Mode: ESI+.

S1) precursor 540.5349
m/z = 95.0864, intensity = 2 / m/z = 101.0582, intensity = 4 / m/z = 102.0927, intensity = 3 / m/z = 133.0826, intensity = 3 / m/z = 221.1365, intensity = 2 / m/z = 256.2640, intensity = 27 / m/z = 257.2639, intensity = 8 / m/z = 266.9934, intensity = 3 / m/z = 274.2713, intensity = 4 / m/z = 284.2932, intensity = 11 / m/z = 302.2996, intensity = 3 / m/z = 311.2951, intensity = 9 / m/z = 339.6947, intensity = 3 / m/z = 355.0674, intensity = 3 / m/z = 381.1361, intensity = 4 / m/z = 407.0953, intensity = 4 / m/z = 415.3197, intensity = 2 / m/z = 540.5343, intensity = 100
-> Composition C34H70NO3+; not identified further. Confidence 0.97. Elutes at 8.0 min.
Peak assignments: m/z 95.0864 C7H11+ | m/z 256.2640 C16H34NO+ | m/z 284.2932 C18H38NO+ | m/z 311.2951 C20H39O2+ | m/z 540.5343 C34H70NO3+ precursor

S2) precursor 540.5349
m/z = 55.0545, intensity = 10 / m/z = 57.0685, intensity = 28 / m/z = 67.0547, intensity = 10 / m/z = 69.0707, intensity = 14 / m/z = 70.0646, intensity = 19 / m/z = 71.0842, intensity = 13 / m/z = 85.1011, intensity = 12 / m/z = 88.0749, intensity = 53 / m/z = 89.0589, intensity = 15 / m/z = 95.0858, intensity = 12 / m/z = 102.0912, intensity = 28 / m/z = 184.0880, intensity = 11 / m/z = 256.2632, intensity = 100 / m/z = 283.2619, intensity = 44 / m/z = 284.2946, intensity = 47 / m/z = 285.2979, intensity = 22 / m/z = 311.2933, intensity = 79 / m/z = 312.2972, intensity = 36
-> Composition C34H70NO3+; not identified further. Confidence 0.95. Elutes at 8.0 min.
Peak assignments: m/z 55.0545 C4H7+ | m/z 67.0547 C5H7+ | m/z 69.0707 C5H9+ | m/z 70.0646 C4H8N+ | m/z 85.1011 C6H13+ | m/z 88.0749 C4H10NO+ | m/z 95.0858 C7H11+ | m/z 102.0912 C5H12NO+ | m/z 256.2632 C16H34NO+ | m/z 283.2619 C18H35O2+ | m/z 284.2946 C18H38NO+ | m/z 311.2933 C20H39O2+

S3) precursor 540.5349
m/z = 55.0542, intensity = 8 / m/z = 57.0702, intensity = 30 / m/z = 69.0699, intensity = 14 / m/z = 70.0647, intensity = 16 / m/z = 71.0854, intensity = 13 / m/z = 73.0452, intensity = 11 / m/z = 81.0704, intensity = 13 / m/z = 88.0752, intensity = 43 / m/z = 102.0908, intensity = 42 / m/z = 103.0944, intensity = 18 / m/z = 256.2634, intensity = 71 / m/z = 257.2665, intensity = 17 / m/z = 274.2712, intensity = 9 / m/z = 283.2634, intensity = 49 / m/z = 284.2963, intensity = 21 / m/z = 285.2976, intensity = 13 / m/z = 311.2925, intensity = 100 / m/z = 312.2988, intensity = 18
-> Composition C34H70NO3+; not identified further. Likely class: Fatty Acyls. Confidence 0.95. Elutes at 8.1 min.
Peak assignments: m/z 55.0542 C4H7+ | m/z 57.0702 C4H9+ | m/z 69.0699 C5H9+ | m/z 70.0647 C4H8N+ | m/z 71.0854 C5H11+ | m/z 81.0704 C6H9+ | m/z 88.0752 C4H10NO+ | m/z 102.0908 C5H12NO+ | m/z 256.2634 C16H34NO+ | m/z 283.2634 C18H35O2+ | m/z 311.2925 C20H39O2+

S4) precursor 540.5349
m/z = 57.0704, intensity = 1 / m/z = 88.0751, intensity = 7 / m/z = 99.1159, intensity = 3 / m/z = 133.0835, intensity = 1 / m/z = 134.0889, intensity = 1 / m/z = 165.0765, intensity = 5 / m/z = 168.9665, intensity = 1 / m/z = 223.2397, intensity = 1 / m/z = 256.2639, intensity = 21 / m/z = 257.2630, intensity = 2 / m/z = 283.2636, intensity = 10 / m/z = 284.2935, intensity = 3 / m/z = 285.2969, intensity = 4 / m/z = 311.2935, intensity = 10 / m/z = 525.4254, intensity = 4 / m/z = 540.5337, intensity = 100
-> Composition C34H70NO3+; not identified further. Confidence 0.99. Elutes at 8.1 min.
Peak assignments: m/z 57.0704 C4H9+ | m/z 88.0751 C4H10NO+ | m/z 99.1159 C7H15+ | m/z 256.2639 C16H34NO+ | m/z 283.2636 C18H35O2+ | m/z 284.2935 C18H38NO+ | m/z 311.2935 C20H39O2+ | m/z 540.5337 C34H70NO3+ precursor

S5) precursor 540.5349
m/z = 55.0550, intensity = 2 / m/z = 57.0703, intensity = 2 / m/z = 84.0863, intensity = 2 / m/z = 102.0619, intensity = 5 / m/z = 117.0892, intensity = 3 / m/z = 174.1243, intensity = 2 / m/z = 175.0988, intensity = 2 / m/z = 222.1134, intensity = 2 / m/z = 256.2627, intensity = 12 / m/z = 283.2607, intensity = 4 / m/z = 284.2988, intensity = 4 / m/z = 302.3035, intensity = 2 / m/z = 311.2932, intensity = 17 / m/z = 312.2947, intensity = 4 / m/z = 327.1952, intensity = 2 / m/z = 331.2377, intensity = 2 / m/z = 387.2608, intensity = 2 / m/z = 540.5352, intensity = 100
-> Composition C34H70NO3+; not identified further. Confidence 0.91. Elutes at 8.1 min.
Peak assignments: m/z 55.0550 C4H7+ | m/z 57.0703 C4H9+ | m/z 256.2627 C16H34NO+ | m/z 302.3035 C18H40NO2+ | m/z 311.2932 C20H39O2+ | m/z 540.5352 C34H70NO3+ precursor

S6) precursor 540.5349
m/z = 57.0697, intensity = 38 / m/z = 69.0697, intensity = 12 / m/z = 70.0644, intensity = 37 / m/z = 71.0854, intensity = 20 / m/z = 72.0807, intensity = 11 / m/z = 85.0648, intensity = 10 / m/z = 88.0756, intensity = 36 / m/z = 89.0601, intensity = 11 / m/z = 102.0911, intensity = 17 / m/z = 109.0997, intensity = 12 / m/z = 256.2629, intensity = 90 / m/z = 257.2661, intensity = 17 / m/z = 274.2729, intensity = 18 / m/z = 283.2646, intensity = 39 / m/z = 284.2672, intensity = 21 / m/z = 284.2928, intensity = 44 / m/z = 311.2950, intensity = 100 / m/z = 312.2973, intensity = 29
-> Composition C34H70NO3+; not identified further. Confidence 0.99. Elutes at 8.1 min.
Peak assignments: m/z 57.0697 C4H9+ | m/z 69.0697 C5H9+ | m/z 70.0644 C4H8N+ | m/z 71.0854 C5H11+ | m/z 72.0807 C4H10N+ | m/z 85.0648 C5H9O+ | m/z 88.0756 C4H10NO+ | m/z 102.0911 C5H12NO+ | m/z 256.2629 C16H34NO+ | m/z 274.2729 C16H36NO2+ | m/z 283.2646 C18H35O2+ | m/z 311.2950 C20H39O2+

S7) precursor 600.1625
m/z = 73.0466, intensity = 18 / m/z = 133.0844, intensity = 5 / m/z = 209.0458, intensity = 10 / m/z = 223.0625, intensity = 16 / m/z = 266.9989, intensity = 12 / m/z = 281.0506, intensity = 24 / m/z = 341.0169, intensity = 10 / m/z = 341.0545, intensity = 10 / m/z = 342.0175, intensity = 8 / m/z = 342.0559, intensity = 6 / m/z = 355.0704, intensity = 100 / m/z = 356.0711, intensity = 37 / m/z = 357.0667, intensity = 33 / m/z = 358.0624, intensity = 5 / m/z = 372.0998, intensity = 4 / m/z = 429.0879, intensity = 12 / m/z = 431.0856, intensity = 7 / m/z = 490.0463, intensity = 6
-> Unassigned. Elutes at 8.1 min.

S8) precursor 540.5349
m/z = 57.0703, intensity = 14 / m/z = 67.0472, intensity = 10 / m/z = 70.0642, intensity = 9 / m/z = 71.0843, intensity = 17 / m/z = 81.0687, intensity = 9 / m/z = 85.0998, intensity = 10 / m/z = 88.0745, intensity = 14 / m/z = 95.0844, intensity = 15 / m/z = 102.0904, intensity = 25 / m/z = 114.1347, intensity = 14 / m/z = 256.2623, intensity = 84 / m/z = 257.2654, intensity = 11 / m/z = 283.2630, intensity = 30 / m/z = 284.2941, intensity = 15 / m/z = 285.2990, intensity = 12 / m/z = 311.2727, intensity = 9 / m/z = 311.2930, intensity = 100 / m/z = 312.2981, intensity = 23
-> Composition C34H70NO3+; not identified further. Likely class: Fatty Acyls. Confidence 0.97. Elutes at 8.2 min.
Peak assignments: m/z 57.0703 C4H9+ | m/z 70.0642 C4H8N+ | m/z 102.0904 C5H12NO+ | m/z 256.2623 C16H34NO+ | m/z 283.2630 C18H35O2+ | m/z 284.2941 C18H38NO+ | m/z 311.2930 C20H39O2+

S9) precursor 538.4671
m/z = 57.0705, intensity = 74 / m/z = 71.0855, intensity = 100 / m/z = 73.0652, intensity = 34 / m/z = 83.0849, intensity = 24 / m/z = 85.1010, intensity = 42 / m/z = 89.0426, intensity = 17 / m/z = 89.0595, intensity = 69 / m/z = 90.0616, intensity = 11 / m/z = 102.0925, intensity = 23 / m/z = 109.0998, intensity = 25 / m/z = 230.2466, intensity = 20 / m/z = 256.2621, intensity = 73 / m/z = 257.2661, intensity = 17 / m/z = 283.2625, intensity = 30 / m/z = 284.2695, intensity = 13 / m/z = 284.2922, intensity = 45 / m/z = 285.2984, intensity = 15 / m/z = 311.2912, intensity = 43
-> Composition C29H64NO7+; not identified further. Confidence 0.96. Elutes at 8.2 min.
Peak assignments: m/z 57.0705 C4H9+ | m/z 71.0855 C5H11+ | m/z 73.0652 C4H9O+ | m/z 83.0849 C6H11+ | m/z 85.1010 C6H13+ | m/z 230.2466 C14H32NO+ | m/z 256.2621 C16H34NO+ | m/z 283.2625 C18H35O2+

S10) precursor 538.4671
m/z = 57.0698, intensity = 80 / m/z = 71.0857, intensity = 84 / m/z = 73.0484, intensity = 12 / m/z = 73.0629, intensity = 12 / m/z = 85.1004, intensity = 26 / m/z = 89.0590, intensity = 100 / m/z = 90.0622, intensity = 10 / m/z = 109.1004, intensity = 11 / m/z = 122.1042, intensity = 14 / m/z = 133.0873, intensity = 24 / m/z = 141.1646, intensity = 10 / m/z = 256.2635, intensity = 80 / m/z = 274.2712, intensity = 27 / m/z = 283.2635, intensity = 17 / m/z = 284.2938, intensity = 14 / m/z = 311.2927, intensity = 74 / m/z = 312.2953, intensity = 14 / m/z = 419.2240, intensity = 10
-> Composition C29H64NO7+; not identified further. Confidence 0.96. Elutes at 8.3 min.
Peak assignments: m/z 57.0698 C4H9+ | m/z 71.0857 C5H11+ | m/z 85.1004 C6H13+ | m/z 109.1004 C8H13+ | m/z 141.1646 C10H21+ | m/z 256.2635 C16H34NO+ | m/z 283.2635 C18H35O2+ | m/z 284.2938 C18H38NO+

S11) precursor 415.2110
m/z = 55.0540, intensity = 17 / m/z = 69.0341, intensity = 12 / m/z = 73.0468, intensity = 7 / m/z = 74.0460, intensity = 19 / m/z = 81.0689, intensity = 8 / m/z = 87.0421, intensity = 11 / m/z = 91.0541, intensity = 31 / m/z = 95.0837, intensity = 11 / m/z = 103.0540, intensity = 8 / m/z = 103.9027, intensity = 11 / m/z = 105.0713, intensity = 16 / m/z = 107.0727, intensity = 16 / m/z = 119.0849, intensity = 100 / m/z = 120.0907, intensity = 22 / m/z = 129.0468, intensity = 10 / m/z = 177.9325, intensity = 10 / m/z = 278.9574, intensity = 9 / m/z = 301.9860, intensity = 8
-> Composition C24H31O6+; not identified further. Confidence 0.93. Elutes at 8.3 min.
Peak assignments: m/z 55.0540 C4H7+ | m/z 69.0341 C4H5O+ | m/z 81.0689 C6H9+ | m/z 91.0541 C7H7+ | m/z 103.0540 C8H7+ | m/z 119.0849 C9H11+

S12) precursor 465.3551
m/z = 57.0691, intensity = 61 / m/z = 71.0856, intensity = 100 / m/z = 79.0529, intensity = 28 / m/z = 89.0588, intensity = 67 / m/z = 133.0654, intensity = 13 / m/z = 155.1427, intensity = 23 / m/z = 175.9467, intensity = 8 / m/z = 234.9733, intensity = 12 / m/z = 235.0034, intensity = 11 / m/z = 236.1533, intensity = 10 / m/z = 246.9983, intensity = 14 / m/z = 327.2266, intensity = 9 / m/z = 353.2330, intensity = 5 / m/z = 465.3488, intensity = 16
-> Ion C26H50NaO5+, likely [M+Na]+ of C26H50O5; structure open. Likely class: Fatty Acyls. Another ion of the same compound would help confirm this. Confidence 0.91. Elutes at 8.3 min.
Peak assignments: m/z 57.0691 C4H9+ | m/z 71.0856 C5H11+ | m/z 133.0654 C9H9O+ | m/z 155.1427 C10H19O+

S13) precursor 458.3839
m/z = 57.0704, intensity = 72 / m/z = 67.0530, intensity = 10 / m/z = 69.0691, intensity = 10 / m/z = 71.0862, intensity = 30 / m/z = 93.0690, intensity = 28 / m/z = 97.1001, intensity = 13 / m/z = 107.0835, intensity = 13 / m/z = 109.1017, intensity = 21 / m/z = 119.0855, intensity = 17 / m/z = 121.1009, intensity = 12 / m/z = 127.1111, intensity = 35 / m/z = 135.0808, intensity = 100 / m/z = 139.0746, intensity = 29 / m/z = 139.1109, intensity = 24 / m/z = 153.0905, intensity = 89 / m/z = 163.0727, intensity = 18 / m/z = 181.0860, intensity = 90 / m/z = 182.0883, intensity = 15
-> Ion C26H52NO5+, likely [M+NH4]+ of C26H48O5; structure open. Confidence 0.93. Elutes at 8.6 min.
Peak assignments: m/z 57.0704 C4H9+ | m/z 69.0691 C5H9+ | m/z 71.0862 C5H11+ | m/z 93.0690 C7H9+ | m/z 109.1017 C8H13+ | m/z 119.0855 C9H11+ | m/z 121.1009 C9H13+ | m/z 127.1111 C8H15O+ | m/z 135.0808 C9H11O+ | m/z 139.0746 C8H11O2+ | m/z 139.1109 C9H15O+ | m/z 153.0905 C9H13O2+ | m/z 181.0860 C10H13O3+

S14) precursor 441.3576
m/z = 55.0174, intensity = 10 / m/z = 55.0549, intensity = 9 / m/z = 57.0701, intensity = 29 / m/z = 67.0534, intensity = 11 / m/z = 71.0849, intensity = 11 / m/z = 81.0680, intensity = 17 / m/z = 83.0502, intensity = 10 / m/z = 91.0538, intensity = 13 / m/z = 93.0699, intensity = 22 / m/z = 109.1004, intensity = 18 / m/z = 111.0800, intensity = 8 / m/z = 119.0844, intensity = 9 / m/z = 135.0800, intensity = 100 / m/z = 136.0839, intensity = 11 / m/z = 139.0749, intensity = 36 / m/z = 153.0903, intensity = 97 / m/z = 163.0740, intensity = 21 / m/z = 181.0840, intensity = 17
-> Ion C26H49O5+, likely [M+H]+ of C26H48O5; structure open. Confidence 0.96. Elutes at 8.6 min.
Peak assignments: m/z 55.0174 C3H3O+ | m/z 55.0549 C4H7+ | m/z 57.0701 C4H9+ | m/z 67.0534 C5H7+ | m/z 71.0849 C5H11+ | m/z 91.0538 C7H7+ | m/z 93.0699 C7H9+ | m/z 109.1004 C8H13+ | m/z 111.0800 C7H11O+ | m/z 135.0800 C9H11O+ | m/z 139.0749 C8H11O2+ | m/z 153.0903 C9H13O2+

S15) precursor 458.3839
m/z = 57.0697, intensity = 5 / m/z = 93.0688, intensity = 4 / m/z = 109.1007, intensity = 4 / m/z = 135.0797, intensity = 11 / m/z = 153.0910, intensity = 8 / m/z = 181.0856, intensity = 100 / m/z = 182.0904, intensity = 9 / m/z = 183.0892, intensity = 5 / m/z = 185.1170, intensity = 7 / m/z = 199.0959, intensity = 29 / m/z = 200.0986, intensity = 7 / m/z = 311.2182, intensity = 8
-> Ion C26H52NO5+, likely [M+NH4]+ of C26H48O5; structure open. Likely class: Fatty Acyls. Confidence 0.94. Elutes at 8.6 min.
Peak assignments: m/z 57.0697 C4H9+ | m/z 109.1007 C8H13+ | m/z 135.0797 C9H11O+ | m/z 153.0910 C9H13O2+ | m/z 181.0856 C10H13O3+ | m/z 185.1170 C10H17O3+ | m/z 199.0959 C10H15O4+

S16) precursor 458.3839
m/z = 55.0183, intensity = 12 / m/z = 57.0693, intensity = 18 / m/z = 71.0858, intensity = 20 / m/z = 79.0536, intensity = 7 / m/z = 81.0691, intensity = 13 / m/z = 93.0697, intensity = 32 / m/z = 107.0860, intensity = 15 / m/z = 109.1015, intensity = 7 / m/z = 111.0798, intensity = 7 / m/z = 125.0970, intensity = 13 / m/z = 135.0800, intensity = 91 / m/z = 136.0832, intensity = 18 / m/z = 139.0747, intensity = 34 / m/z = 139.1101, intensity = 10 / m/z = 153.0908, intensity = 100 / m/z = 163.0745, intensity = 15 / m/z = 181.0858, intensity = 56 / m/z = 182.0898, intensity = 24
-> Ion C26H52NO5+, likely [M+NH4]+ of C26H48O5; structure open. Confidence 0.93. Elutes at 8.6 min.
Peak assignments: m/z 55.0183 C3H3O+ | m/z 57.0693 C4H9+ | m/z 71.0858 C5H11+ | m/z 79.0536 C6H7+ | m/z 81.0691 C6H9+ | m/z 93.0697 C7H9+ | m/z 107.0860 C8H11+ | m/z 109.1015 C8H13+ | m/z 111.0798 C7H11O+ | m/z 125.0970 C8H13O+ | m/z 135.0800 C9H11O+ | m/z 139.0747 C8H11O2+ | m/z 153.0908 C9H13O2+ | m/z 163.0745 C10H11O2+ | m/z 181.0858 C10H13O3+

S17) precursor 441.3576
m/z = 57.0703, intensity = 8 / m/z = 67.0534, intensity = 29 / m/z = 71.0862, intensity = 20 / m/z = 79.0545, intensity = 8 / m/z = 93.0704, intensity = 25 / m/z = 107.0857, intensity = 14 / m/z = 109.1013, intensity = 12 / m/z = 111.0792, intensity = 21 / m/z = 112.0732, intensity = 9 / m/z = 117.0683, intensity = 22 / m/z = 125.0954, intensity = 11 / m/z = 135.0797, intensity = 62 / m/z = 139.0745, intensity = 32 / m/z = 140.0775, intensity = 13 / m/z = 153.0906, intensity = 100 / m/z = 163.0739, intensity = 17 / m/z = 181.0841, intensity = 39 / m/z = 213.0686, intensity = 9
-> Ion C26H49O5+, likely [M+H]+ of C26H48O5; structure open. Confidence 0.94. Elutes at 8.6 min.
Peak assignments: m/z 57.0703 C4H9+ | m/z 67.0534 C5H7+ | m/z 71.0862 C5H11+ | m/z 79.0545 C6H7+ | m/z 93.0704 C7H9+ | m/z 107.0857 C8H11+ | m/z 109.1013 C8H13+ | m/z 125.0954 C8H13O+ | m/z 135.0797 C9H11O+ | m/z 139.0745 C8H11O2+ | m/z 153.0906 C9H13O2+

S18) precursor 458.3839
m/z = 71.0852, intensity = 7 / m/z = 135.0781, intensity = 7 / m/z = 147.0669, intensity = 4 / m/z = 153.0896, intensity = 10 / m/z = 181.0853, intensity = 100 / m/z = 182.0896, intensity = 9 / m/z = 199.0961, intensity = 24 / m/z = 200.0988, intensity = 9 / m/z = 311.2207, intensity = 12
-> Ion C26H52NO5+, likely [M+NH4]+ of C26H48O5; structure open. Likely class: Fatty Acyls. Confidence 0.93. Elutes at 8.6 min.
Peak assignments: m/z 71.0852 C5H11+ | m/z 181.0853 C10H13O3+ | m/z 199.0961 C10H15O4+

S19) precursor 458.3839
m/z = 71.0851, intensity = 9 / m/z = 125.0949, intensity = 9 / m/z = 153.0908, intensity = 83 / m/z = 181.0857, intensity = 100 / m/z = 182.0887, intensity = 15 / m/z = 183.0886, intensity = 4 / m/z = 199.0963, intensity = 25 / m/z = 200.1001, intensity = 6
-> Ion C26H52NO5+, likely [M+NH4]+ of C26H48O5; structure open. Likely class: Fatty Acyls. Confidence 0.93. Elutes at 8.7 min.
Peak assignments: m/z 71.0851 C5H11+ | m/z 153.0908 C9H13O2+ | m/z 181.0857 C10H13O3+ | m/z 199.0963 C10H15O4+

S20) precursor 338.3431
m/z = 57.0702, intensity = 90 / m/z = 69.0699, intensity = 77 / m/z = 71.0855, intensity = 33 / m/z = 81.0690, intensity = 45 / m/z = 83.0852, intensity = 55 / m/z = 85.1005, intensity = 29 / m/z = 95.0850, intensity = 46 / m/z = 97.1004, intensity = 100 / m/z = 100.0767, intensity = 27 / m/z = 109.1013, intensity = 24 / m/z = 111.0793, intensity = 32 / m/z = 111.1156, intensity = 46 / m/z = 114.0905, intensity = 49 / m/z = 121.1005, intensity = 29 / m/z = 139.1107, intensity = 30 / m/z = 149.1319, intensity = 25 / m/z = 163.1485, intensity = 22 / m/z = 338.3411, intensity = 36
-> Lipid FA 22:1 amide (C22H43NO, [M+H]+), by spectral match. (fatty acid amide). Elutes at 8.7 min.
Peak assignments: m/z 57.0702 C4H9+ | m/z 69.0699 C5H9+ | m/z 71.0855 C5H11+ | m/z 81.0690 C6H9+ | m/z 83.0852 C6H11+ | m/z 85.1005 C6H13+ | m/z 95.0850 C7H11+ | m/z 97.1004 C7H13+ | m/z 109.1013 C8H13+ | m/z 114.0905 C6H12NO+ | m/z 121.1005 C9H13+ | m/z 139.1107 C9H15O+ | m/z 149.1319 C11H17+ | m/z 163.1485 C12H19+ | m/z 338.3411 C22H44NO+ precursor

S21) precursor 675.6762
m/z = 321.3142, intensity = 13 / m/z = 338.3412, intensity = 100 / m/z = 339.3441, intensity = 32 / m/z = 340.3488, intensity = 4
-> Composition C44H87N2O2+; not identified further. Confidence 0.99. Elutes at 8.8 min.
Peak assignments: m/z 321.3142 C22H41O+ | m/z 338.3412 C22H44NO+

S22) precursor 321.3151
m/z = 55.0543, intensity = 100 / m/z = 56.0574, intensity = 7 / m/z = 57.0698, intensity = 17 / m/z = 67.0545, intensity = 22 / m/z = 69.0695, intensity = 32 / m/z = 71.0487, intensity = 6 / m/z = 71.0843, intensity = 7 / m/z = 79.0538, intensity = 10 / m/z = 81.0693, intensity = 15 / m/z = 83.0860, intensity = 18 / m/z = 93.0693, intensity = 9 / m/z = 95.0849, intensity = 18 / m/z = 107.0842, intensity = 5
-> Composition C22H41O+; not identified further. May be an in-source fragment. Confidence 0.96. Elutes at 8.8 min.
Peak assignments: m/z 55.0543 C4H7+ | m/z 57.0698 C4H9+ | m/z 67.0545 C5H7+ | m/z 69.0695 C5H9+ | m/z 71.0487 C4H7O+ | m/z 79.0538 C6H7+ | m/z 81.0693 C6H9+ | m/z 83.0860 C6H11+ | m/z 93.0693 C7H9+ | m/z 95.0849 C7H11+

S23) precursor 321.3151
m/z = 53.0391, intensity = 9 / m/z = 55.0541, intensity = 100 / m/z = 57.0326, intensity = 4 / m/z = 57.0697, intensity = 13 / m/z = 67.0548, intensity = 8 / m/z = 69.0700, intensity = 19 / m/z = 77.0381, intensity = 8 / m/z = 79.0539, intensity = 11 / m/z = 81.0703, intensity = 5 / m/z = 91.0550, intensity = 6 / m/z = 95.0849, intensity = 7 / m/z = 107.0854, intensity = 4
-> Composition C22H41O+; not identified further. May be an in-source fragment. Confidence 0.96. Elutes at 8.8 min.
Peak assignments: m/z 53.0391 C4H5+ | m/z 55.0541 C4H7+ | m/z 57.0326 C3H5O+ | m/z 57.0697 C4H9+ | m/z 67.0548 C5H7+ | m/z 69.0700 C5H9+ | m/z 77.0381 C6H5+ | m/z 79.0539 C6H7+ | m/z 81.0703 C6H9+ | m/z 91.0550 C7H7+ | m/z 95.0849 C7H11+ | m/z 107.0854 C8H11+

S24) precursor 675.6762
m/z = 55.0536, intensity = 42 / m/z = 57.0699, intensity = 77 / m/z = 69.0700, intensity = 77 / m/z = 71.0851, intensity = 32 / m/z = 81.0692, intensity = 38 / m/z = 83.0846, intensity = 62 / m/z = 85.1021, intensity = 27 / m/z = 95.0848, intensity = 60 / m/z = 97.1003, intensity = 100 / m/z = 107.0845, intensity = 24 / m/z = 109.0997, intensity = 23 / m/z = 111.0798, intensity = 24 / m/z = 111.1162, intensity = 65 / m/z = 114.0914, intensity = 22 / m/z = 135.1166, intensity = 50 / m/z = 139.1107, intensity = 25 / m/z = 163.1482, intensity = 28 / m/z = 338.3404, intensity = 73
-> Composition C44H87N2O2+; not identified further. Likely class: Fatty Acyls. Confidence 0.99. Elutes at 8.8 min.
Peak assignments: m/z 55.0536 C4H7+ | m/z 57.0699 C4H9+ | m/z 69.0700 C5H9+ | m/z 71.0851 C5H11+ | m/z 81.0692 C6H9+ | m/z 83.0846 C6H11+ | m/z 95.0848 C7H11+ | m/z 97.1003 C7H13+ | m/z 107.0845 C8H11+ | m/z 111.0798 C7H11O+ | m/z 111.1162 C8H15+ | m/z 114.0914 C6H12NO+ | m/z 135.1166 C10H15+ | m/z 139.1107 C9H15O+ | m/z 163.1482 C12H19+ | m/z 338.3404 C22H44NO+

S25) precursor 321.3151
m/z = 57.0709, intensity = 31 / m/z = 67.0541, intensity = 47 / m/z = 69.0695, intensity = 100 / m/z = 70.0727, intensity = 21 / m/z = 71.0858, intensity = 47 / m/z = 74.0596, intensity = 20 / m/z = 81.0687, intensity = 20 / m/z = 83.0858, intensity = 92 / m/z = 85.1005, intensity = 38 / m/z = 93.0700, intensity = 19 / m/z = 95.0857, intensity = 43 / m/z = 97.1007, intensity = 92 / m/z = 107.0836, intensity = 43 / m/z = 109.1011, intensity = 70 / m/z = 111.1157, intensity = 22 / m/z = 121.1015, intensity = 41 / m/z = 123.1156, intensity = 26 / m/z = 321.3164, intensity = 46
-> Composition C22H41O+; not identified further. Likely class: Fatty Acyls. May be an in-source fragment. Confidence 1.00. Elutes at 8.8 min.
Peak assignments: m/z 67.0541 C5H7+ | m/z 69.0695 C5H9+ | m/z 71.0858 C5H11+ | m/z 83.0858 C6H11+ | m/z 85.1005 C6H13+ | m/z 93.0700 C7H9+ | m/z 95.0857 C7H11+ | m/z 97.1007 C7H13+ | m/z 109.1011 C8H13+ | m/z 121.1015 C9H13+ | m/z 321.3164 C22H41O+ precursor

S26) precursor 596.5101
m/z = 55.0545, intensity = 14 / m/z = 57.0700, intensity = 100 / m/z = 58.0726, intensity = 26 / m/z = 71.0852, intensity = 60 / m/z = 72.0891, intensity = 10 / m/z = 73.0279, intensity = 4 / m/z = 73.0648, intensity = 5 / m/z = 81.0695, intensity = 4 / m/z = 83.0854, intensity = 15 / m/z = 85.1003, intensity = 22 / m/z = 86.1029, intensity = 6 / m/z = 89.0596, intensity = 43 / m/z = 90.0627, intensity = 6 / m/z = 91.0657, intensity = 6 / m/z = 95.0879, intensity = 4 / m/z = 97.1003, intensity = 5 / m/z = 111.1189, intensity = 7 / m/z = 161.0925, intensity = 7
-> Ion C32H70NO8+, likely [M+NH4]+ of C32H66O8; structure open. Likely class: Organooxygen compounds. Confidence 0.91. Elutes at 9.1 min.
Peak assignments: m/z 55.0545 C4H7+ | m/z 57.0700 C4H9+ | m/z 71.0852 C5H11+ | m/z 73.0279 C3H5O2+ | m/z 73.0648 C4H9O+ | m/z 81.0695 C6H9+ | m/z 83.0854 C6H11+ | m/z 85.1003 C6H13+ | m/z 97.1003 C7H13+
Structure candidates for C32H66O8 [M+NH4]+, most likely first: CCCCCCCCCCCCCCCCCCOCCOCCOCCOCCOCCOCCOCCO: 0.09 | CCCCCCCCCCCCCCOCCOCCOCCOCCOCCOCCOCCOCCCC (in silico): 0.03 | not listed: 0.88

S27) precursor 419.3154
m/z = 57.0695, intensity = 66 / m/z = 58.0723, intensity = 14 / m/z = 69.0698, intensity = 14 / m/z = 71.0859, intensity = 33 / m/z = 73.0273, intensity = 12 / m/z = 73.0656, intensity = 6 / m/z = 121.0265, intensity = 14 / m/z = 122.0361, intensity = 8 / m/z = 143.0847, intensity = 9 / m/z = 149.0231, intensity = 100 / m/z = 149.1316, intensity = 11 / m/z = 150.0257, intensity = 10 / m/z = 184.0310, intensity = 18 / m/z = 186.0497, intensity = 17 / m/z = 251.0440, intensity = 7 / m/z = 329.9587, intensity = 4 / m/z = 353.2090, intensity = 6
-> Ion C26H43O4+, likely [M+H]+ of C26H42O4; structure open. Likely class: Benzene and substituted derivatives. Confidence 0.94. Elutes at 9.1 min.
Peak assignments: m/z 57.0695 C4H9+ | m/z 69.0698 C5H9+ | m/z 71.0859 C5H11+ | m/z 73.0656 C4H9O+ | m/z 143.0847 C11H11+ | m/z 149.0231 C8H5O3+ | m/z 149.1316 C11H17+
Structure candidates for C26H42O4 [M+H]+, most likely first: Diisononyl phthalate, CC(C)CCCCCCOC(=O)c1ccccc1C(=O)OCCCCCCC(C)C: 0.30 | Bis(3,5,5-trimethylhexyl) phthalate, CC(CCOC(=O)c1ccccc1C(=O)OCCC(C)CC(C)(C)C)CC(C)(C)C: 0.07 | Octyl decyl phthalate, CCCCCCCCCCOC(=O)c1ccccc1C(=O)OCCCCCCCC: 0.05 | Dinonyl phthalate, CCCCCCCCCOC(=O)c1ccccc1C(=O)OCCCCCCCCC: 0.04 | CC(C)CCCCCCCOC(=O)c1ccccc1C(=O)OCCCCCC(C)C: 0.04 | not listed: 0.50

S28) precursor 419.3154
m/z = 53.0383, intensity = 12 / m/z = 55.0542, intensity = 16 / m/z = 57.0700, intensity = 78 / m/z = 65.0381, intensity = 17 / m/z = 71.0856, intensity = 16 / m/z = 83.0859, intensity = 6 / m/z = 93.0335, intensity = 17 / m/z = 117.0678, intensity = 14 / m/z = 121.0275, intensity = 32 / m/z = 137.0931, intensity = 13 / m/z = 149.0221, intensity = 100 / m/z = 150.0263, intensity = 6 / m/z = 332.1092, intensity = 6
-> Level 2: Diisononyl phthalate | C26H42O4 | [M+H]+ | CC(C)CCCCCCOC(=O)c1ccccc1C(=O)OCCCCCCC(C)C A positional isomer or stereoisomer could give the same spectrum. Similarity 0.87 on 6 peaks. Elutes at 9.1 min.
Peak assignments: m/z 57.0700 C4H9+ | m/z 65.0381 C5H5+ | m/z 71.0856 C5H11+ | m/z 93.0335 C6H5O+ | m/z 121.0275 C7H5O2+

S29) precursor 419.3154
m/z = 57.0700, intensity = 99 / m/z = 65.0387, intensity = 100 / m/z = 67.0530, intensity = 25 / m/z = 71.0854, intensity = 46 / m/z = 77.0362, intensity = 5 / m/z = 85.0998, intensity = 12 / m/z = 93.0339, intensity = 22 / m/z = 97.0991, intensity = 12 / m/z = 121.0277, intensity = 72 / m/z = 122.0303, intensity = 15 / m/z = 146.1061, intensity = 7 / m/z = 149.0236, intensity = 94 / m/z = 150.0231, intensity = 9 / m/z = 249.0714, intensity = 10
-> Neutral formula C26H42O4 ([M+H]+); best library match Diisononyl phthalate, SMILES CC(C)CCCCCCOC(=O)c1ccccc1C(=O)OCCCCCCC(C)C. Regioisomers cannot be ruled out by MS2. Belongs to Benzenoids > Benzene and substituted derivatives. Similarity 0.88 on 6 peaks. Elutes at 9.1 min.
Peak assignments: m/z 57.0700 C4H9+ | m/z 65.0387 C5H5+ | m/z 71.0854 C5H11+ | m/z 93.0339 C6H5O+ | m/z 121.0277 C7H5O2+ | m/z 149.0236 C8H5O3+

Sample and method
MS platform: 6545 Q-TOF LC/MS
Method: Agilent 6545 Q-TOF LC/MS
Run type: blank
Title: South African Tunicate 2018 collection in Algoa Bay
Keywords: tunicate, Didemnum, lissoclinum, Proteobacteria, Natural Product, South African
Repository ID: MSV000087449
